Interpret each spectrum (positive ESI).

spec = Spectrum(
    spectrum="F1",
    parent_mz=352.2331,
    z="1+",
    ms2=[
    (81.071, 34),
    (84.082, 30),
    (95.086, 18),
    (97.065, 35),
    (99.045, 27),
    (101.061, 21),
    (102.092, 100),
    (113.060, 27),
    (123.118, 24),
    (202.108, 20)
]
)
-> The ion is C16H34NO7+. This ion alone may not settle the call. RT = 30 s Collision energy 40.
Peak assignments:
  81.071 C6H9+
  84.082 C5H10N+
  95.086 C7H11+
  97.065 C6H9O+
  99.045 C5H7O2+
  101.061 C5H9O2+
  102.092 C5H12NO+
  113.060 C6H9O2+
  123.118 C9H15+

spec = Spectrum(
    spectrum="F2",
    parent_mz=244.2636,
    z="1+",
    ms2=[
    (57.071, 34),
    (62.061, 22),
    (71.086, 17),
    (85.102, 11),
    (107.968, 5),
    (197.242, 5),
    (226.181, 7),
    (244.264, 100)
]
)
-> C15H34NO+; most likely C15H33NO as [M+H]+. No structure assigned. RT = 44 s Collision energy 40.
Ranked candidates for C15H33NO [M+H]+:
  15% 2-(tridecan-2-ylamino)ethanol, CCCCCCCCCCCC(C)NCCO
  85% not listed
Peak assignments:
  57.071 C4H9+
  62.061 C2H8NO+
  71.086 C5H11+
  85.102 C6H13+
  244.264 C15H34NO+ precursor

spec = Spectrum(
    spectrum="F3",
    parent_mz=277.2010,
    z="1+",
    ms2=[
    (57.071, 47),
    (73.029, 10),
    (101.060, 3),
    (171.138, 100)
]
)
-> C14H29O5+; most likely C14H28O5 as [M+H]+. No structure assigned. Likely class: Fatty Acyls. RT = 41 s Collision energy 40.
Peak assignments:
  57.071 C4H9+
  73.029 C3H5O2+
  171.138 C10H19O2+

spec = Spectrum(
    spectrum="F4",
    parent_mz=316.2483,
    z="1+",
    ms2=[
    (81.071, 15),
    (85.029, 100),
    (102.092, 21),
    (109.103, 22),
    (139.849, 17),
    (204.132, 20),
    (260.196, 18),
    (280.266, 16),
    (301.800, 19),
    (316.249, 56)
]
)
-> The ion is C17H34NO4+. RT = 34 s Collision energy 40.
Peak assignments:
  81.071 C6H9+
  85.029 C4H5O2+
  102.092 C5H12NO+
  109.103 C8H13+
  316.249 C17H34NO4+ precursor

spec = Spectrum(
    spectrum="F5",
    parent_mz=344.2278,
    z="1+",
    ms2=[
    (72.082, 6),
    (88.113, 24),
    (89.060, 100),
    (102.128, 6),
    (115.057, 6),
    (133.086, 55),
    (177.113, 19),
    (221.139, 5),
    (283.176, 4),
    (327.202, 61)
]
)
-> The ion is C14H34NO8+. Likely class: Organooxygen compounds. RT = 28 s Collision energy 40.
Peak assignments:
  89.060 C4H9O2+
  133.086 C6H13O3+
  177.113 C8H17O4+
  283.176 C12H27O7+ loss of C2H7NO

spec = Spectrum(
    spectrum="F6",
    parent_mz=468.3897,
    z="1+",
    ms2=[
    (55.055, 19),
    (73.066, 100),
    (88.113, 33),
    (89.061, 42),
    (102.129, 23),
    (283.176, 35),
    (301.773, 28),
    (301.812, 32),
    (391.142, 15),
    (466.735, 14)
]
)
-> The ion is C24H54NO7+. This ion alone may not settle the call. RT = 39 s Collision energy 40.
Peak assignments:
  55.055 C4H7+
  73.066 C4H9O+
  88.113 C5H14N+
  102.129 C6H16N+
  283.176 C12H27O7+

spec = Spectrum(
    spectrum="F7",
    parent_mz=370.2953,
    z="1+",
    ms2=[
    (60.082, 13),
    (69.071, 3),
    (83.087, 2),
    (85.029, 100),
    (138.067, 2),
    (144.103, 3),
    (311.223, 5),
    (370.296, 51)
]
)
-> Lipid: CAR 14:1 (C21H39NO4, [M+H]+). RT = 53 s Collision energy 40.
Peak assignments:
  60.082 C3H10N+
  85.029 C4H5O2+
  311.223 C18H31O4+ loss of C3H9N
  370.296 C21H40NO4+ precursor

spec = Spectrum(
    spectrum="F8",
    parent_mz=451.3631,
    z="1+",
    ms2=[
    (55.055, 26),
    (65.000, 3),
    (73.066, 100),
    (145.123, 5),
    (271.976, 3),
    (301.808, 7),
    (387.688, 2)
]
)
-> The ion is C24H51O7+. RT = 39 s Collision energy 40.
Peak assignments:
  55.055 C4H7+
  73.066 C4H9O+
  145.123 C8H17O2+

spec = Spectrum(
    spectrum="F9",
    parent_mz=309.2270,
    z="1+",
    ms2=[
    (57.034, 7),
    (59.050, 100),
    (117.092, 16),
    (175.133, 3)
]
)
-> C15H33O6+; most likely C15H32O6 as [M+H]+. No structure assigned. Likely class: Organooxygen compounds. RT = 31 s Collision energy 40.
Ranked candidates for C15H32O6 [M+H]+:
  28% PPG (5), CC(O)COC(C)COC(C)COC(C)COC(C)CO
  8% CC(O)COCC(C)OC(C)COCC(C)OC(C)CO
  4% CC(O)COC(C)COCC(C)OCC(C)OCC(C)O
  3% OCCCOCCCOCCCOCCCOCCCO
  57% not listed
Peak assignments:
  57.034 C3H5O+
  59.050 C3H7O+
  117.092 C6H13O2+

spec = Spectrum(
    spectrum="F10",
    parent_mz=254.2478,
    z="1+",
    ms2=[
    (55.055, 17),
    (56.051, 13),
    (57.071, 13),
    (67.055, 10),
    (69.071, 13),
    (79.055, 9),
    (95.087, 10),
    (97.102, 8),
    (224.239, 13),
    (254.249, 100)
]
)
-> The ion is C16H32NO+. RT = 52 s Collision energy 40.
Peak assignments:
  55.055 C4H7+
  56.051 C3H6N+
  57.071 C4H9+
  67.055 C5H7+
  69.071 C5H9+
  79.055 C6H7+
  95.087 C7H11+
  97.102 C7H13+
  224.239 C15H30N+ loss of CH2O
  254.249 C16H32NO+ precursor

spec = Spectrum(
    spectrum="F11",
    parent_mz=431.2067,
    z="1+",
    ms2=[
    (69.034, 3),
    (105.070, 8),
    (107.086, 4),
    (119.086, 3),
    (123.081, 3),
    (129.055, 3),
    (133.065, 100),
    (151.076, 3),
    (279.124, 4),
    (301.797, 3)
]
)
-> C24H31O7+; most likely C24H30O7 as [M+H]+. No structure assigned. Likely class: Benzene and substituted derivatives. RT = 44 s Collision energy 40.
Peak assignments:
  105.070 C8H9+
  133.065 C9H9O+
  279.124 C15H19O5+

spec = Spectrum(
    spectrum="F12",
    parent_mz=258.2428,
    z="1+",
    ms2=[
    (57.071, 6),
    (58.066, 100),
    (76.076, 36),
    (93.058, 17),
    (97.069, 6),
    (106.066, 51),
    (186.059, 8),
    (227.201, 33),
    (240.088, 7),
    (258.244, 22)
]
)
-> C15H32NO2+; most likely C15H31NO2 as [M+H]+. No structure assigned. Likely class: Fatty Acyls. RT = 50 s Collision energy 40.
Ranked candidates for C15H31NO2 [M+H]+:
  10% N-(2-hydroxyethyl)-N-methyldodecanamide, CCCCCCCCCCCC(=O)N(C)CCO
  90% not listed
Peak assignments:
  57.071 C4H9+
  58.066 C3H8N+
  76.076 C3H10NO+
  227.201 C14H27O2+ loss of CH5N
  258.244 C15H32NO2+ precursor

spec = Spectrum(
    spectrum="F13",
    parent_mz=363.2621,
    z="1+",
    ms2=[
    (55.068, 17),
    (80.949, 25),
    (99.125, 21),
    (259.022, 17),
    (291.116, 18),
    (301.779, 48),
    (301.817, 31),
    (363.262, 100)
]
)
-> No annotation. RT = 50 s Collision energy 40.

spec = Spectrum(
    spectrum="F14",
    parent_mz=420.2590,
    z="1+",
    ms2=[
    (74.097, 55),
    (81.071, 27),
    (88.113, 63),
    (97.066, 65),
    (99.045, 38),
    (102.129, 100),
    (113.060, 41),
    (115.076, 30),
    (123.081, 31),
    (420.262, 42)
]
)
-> Tentative composition C20H38NO8+. RT = 30 s Collision energy 40.
Peak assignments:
  81.071 C6H9+
  97.066 C6H9O+
  99.045 C5H7O2+
  113.060 C6H9O2+
  115.076 C6H11O2+
  123.081 C8H11O+
  420.262 C20H38NO8+ precursor

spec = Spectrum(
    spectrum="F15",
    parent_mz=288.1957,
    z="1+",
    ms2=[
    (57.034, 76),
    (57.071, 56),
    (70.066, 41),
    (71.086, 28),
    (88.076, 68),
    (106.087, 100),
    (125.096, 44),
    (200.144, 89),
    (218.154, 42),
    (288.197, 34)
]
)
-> The ion is C18H26NO2+. RT = 48 s Collision energy 40.
Peak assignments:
  57.034 C3H5O+
  57.071 C4H9+
  70.066 C4H8N+
  71.086 C5H11+
  88.076 C4H10NO+
  106.087 C4H12NO2+
  125.096 C8H13O+
  200.144 C14H18N+ loss of C4H8O2
  218.154 C14H20NO+ loss of C4H6O
  288.197 C18H26NO2+ precursor

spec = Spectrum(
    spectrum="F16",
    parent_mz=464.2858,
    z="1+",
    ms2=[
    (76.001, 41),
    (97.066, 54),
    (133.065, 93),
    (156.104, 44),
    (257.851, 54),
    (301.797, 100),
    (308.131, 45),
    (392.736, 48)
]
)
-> No confident match or formula. RT = 41 s Collision energy 40.

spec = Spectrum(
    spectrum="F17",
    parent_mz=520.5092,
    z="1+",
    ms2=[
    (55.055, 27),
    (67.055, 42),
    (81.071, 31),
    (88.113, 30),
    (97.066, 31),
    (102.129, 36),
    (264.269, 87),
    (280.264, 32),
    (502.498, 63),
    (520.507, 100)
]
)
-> Lipid: Cer 18:1;O2/16:0 (C34H67NO3, [M+H-H2O]+). RT = 36 s Collision energy 40.
Peak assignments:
  55.055 C4H7+
  67.055 C5H7+
  81.071 C6H9+
  88.113 C5H14N+
  97.066 C6H9O+
  102.129 C6H16N+
  520.507 C34H66NO2+ precursor

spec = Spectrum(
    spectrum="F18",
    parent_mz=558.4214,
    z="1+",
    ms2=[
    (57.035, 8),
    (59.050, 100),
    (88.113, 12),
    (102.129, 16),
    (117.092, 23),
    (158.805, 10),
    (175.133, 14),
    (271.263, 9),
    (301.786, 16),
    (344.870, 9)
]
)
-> [M+NH4]+ of C27H56O10: PPG (9), CC(O)COC(C)COC(C)COC(C)COC(C)COC(C)COC(C)COC(C)COC(C)CO. Likely class: Organooxygen compounds. RT = 43 s Collision energy 40.
Ranked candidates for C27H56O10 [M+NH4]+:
  93% PPG (9), CC(O)COC(C)COC(C)COC(C)COC(C)COC(C)COC(C)COC(C)COC(C)CO
  7% not listed
Peak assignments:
  57.035 C3H5O+
  59.050 C3H7O+
  117.092 C6H13O2+
  175.133 C9H19O3+

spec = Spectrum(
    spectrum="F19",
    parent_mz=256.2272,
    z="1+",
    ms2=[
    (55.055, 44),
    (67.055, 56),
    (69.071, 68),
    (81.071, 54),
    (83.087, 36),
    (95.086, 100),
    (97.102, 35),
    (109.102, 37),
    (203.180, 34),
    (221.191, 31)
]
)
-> C15H30NO2+; most likely C15H26O2 as [M+NH4]+. No structure assigned. RT = 43 s Collision energy 40.
Peak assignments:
  55.055 C4H7+
  67.055 C5H7+
  69.071 C5H9+
  81.071 C6H9+
  83.087 C6H11+
  95.086 C7H11+
  97.102 C7H13+
  109.102 C8H13+
  203.180 C15H23+ loss of 2 H2O + NH3
  221.191 C15H25O+ loss of H2O + NH3

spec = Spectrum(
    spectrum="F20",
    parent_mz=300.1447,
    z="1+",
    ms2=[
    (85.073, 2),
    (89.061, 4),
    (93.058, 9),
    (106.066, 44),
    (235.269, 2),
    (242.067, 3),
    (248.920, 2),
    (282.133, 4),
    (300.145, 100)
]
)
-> C14H22NO6+ fits the precursor and fragments; [M+H]+ of C14H21NO6. Structure not assigned. RT = 48 s Collision energy 40.
Peak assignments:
  89.061 C4H9O2+
  93.058 C6H7N+•
  106.066 C7H8N+
  242.067 C10H12NO6+ loss of C4H10
  300.145 C14H22NO6+ precursor

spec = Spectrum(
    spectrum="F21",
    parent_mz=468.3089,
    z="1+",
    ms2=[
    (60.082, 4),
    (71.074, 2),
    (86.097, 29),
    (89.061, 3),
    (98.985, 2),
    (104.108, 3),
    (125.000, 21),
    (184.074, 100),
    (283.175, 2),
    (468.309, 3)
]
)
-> Level 3: LPC 14:0 | C22H46NO7P | [M+H]+. RT = 53 s Collision energy 40.
Peak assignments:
  60.082 C3H10N+
  86.097 C5H12N+
  125.000 C2H6O4P+
  184.074 C5H15NO4P+
  468.309 C22H47NO7P+ precursor

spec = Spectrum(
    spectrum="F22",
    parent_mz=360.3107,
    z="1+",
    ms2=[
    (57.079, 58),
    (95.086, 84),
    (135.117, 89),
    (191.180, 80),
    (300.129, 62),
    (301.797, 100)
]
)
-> Not annotated. RT = 52 s Collision energy 40.

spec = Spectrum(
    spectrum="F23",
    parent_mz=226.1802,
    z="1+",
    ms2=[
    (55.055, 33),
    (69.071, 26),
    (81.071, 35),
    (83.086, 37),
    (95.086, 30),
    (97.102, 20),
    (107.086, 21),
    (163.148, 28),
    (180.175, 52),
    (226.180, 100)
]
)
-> The ion is C13H24NO2+. RT = 31 s Collision energy 40.
Peak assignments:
  55.055 C4H7+
  69.071 C5H9+
  81.071 C6H9+
  83.086 C6H11+
  95.086 C7H11+
  97.102 C7H13+
  107.086 C8H11+
  163.148 C12H19+ loss of CH5NO2
  180.175 C12H22N+ loss of CH2O2
  226.180 C13H24NO2+ precursor

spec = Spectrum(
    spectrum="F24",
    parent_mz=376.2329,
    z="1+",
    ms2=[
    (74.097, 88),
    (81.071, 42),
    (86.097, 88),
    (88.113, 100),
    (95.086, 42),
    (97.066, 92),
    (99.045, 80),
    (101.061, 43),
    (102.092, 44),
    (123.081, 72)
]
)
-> The ion is C18H34NO7+. RT = 30 s Collision energy 40.
Peak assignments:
  81.071 C6H9+
  95.086 C7H11+
  97.066 C6H9O+
  99.045 C5H7O2+
  101.061 C5H9O2+
  123.081 C8H11O+

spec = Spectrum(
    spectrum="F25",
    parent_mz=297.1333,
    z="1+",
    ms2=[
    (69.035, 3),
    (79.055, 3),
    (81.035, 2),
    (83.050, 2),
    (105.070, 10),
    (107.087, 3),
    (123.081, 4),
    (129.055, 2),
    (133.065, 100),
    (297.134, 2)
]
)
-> The ion is C15H21O6+. RT = 39 s Collision energy 40.
Peak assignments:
  105.070 C8H9+
  133.065 C9H9O+
  297.134 C15H21O6+ precursor

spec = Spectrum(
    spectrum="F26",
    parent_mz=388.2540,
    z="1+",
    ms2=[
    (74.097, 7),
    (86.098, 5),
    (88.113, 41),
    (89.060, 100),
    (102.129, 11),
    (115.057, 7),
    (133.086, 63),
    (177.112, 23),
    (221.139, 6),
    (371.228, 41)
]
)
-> The ion is C16H38NO9+. Likely class: Organooxygen compounds. RT = 29 s Collision energy 40.
Peak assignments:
  89.060 C4H9O2+
  133.086 C6H13O3+
  177.112 C8H17O4+

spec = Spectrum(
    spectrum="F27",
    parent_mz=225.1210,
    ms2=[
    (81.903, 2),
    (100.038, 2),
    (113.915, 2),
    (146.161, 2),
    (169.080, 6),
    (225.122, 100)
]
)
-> Unknown. RT = 27 s Collision energy 40.

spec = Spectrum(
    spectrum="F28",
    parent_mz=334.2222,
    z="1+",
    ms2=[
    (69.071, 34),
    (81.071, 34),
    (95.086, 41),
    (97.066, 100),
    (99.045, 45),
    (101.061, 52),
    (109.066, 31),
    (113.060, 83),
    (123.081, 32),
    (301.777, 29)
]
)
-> C16H32NO6+; most likely C16H28O6 as [M+NH4]+. No structure assigned. RT = 31 s Collision energy 40.
Peak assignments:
  69.071 C5H9+
  81.071 C6H9+
  95.086 C7H11+
  97.066 C6H9O+
  99.045 C5H7O2+
  101.061 C5H9O2+
  109.066 C7H9O+
  113.060 C6H9O2+
  123.081 C8H11O+

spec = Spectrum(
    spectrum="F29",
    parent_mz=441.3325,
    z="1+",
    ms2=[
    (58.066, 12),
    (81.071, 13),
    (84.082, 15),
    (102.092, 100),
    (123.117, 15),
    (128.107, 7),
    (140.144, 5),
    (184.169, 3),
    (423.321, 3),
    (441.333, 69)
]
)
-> C24H45N2O5+; most likely C24H44N2O5 as [M+H]+. No structure assigned. Likely class: Piperidines. RT = 26 s Collision energy 40.
Ranked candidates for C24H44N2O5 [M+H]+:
  16% CC1(C)CC(OC(=O)CCC(=O)OC2CC(C)(C)N(CCO)C(C)(C)C2)CC(C)(C)N1 (in silico)
  84% not listed
Peak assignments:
  58.066 C3H8N+
  81.071 C6H9+
  84.082 C5H10N+
  102.092 C5H12NO+
  123.117 C9H15+
  128.107 C7H14NO+
  140.144 C9H18N+
  441.333 C24H45N2O5+ precursor

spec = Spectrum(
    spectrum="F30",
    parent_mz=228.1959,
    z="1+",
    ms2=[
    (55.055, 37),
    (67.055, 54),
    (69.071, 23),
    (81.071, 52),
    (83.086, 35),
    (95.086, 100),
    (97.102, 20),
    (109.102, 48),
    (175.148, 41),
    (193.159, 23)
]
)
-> The ion is C13H26NO2+. RT = 33 s Collision energy 40.
Peak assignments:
  55.055 C4H7+
  67.055 C5H7+
  69.071 C5H9+
  81.071 C6H9+
  83.086 C6H11+
  95.086 C7H11+
  97.102 C7H13+
  109.102 C8H13+
  175.148 C13H19+ loss of 2 H2O + NH3
  193.159 C13H21O+ loss of H2O + NH3

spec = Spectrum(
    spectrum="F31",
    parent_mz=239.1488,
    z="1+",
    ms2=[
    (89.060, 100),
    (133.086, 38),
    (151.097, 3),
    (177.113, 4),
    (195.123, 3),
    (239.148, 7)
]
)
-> The ion is C10H23O6+. Likely class: Organooxygen compounds. May be an in-source fragment. RT = 28 s Collision energy 40.
Peak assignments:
  89.060 C4H9O2+
  133.086 C6H13O3+
  177.113 C8H17O4+ loss of C2H6O2
  239.148 C10H23O6+ precursor

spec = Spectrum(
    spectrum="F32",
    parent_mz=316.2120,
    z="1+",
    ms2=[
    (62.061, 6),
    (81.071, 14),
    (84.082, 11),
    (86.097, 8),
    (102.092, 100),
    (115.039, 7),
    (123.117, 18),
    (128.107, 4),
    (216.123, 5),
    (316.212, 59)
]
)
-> C16H30NO5+; most likely C16H29NO5 as [M+H]+. No structure assigned. Likely class: Fatty Acyls. RT = 27 s Collision energy 40.
Ranked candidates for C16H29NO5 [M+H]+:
  10% COC(=O)CCC(=O)OCCN1C(C)(C)CC(O)CC1(C)C
  4% CC1(C)CC(OC(=O)CCCC(=O)O)CC(C)(C)N1CCO (in silico)
  4% COC(=O)CCC(=O)OC1CC(C)(C)N(CCO)C(C)(C)C1 (in silico)
  82% not listed
Peak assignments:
  62.061 C2H8NO+
  81.071 C6H9+
  84.082 C5H10N+
  86.097 C5H12N+
  102.092 C5H12NO+
  115.039 C5H7O3+
  123.117 C9H15+
  128.107 C7H14NO+
  316.212 C16H30NO5+ precursor

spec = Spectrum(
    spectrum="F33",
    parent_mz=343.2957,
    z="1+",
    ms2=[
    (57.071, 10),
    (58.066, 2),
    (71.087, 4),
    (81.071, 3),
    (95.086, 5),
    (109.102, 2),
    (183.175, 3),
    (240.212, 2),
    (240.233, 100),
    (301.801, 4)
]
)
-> The ion is C19H39N2O3+. RT = 40 s Collision energy 40.
Peak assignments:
  57.071 C4H9+
  95.086 C7H11+
  240.233 C15H30NO+

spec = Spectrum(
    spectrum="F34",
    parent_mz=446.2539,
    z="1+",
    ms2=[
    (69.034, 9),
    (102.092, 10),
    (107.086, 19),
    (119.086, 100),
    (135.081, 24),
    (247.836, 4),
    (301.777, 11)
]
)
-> The ion is C25H36NO6+. RT = 43 s Collision energy 40.
Peak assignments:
  69.034 C4H5O+
  107.086 C8H11+
  119.086 C9H11+
  135.081 C9H11O+

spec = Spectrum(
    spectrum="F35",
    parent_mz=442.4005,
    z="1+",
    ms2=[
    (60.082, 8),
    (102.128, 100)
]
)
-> Formula C25H51N3O3 ([M+H]+), rings plus double bonds: 2. No structure assigned. RT = 45 s Collision energy 40.
Peak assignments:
  60.082 C3H10N+
  102.128 C6H16N+

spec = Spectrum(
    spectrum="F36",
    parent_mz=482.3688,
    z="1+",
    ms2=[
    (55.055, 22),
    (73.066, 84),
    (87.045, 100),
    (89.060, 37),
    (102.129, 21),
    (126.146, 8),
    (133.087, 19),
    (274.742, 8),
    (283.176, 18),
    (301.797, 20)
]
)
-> Tentative composition C24H52NO8+. RT = 37 s Collision energy 40.
Peak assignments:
  55.055 C4H7+
  73.066 C4H9O+
  87.045 C4H7O2+
  89.060 C4H9O2+
  133.087 C6H13O3+
  283.176 C12H27O7+

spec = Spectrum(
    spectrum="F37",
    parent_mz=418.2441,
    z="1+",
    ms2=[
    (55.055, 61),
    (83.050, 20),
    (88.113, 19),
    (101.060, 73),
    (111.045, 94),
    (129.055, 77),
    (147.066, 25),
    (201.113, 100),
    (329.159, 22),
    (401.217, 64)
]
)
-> The ion is C20H36NO8+. RT = 40 s Collision energy 40.
Peak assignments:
  55.055 C4H7+
  83.050 C5H7O+
  101.060 C5H9O2+
  111.045 C6H7O2+
  129.055 C6H9O3+
  147.066 C6H11O4+
  201.113 C10H17O4+

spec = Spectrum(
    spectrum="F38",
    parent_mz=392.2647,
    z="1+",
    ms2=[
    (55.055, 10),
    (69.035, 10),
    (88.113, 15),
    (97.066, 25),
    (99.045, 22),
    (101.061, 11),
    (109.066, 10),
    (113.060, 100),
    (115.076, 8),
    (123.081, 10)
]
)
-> The ion is C19H38NO7+. RT = 31 s Collision energy 40.
Ranked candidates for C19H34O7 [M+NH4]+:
  7% C=C(C)C(=O)OCCOCCOCCOCCOC(=O)CCCCCC
  4% C#CCOCCOCCOCCOCCOCCCC(=O)OC(C)(C)C
  89% not listed
Peak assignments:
  55.055 C4H7+
  69.035 C4H5O+
  97.066 C6H9O+
  99.045 C5H7O2+
  101.061 C5H9O2+
  109.066 C7H9O+
  113.060 C6H9O2+
  115.076 C6H11O2+
  123.081 C8H11O+

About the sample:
Organism or sample type: Homo sapiens; Rickettsia parkeri
Mass spectrometer: Thermo Q Exactive HF hybrid Orbitrap
Strain: A549
Time: 4 days
Treatment: Rickettsia parkeri infection
Material: A549 cells
Title: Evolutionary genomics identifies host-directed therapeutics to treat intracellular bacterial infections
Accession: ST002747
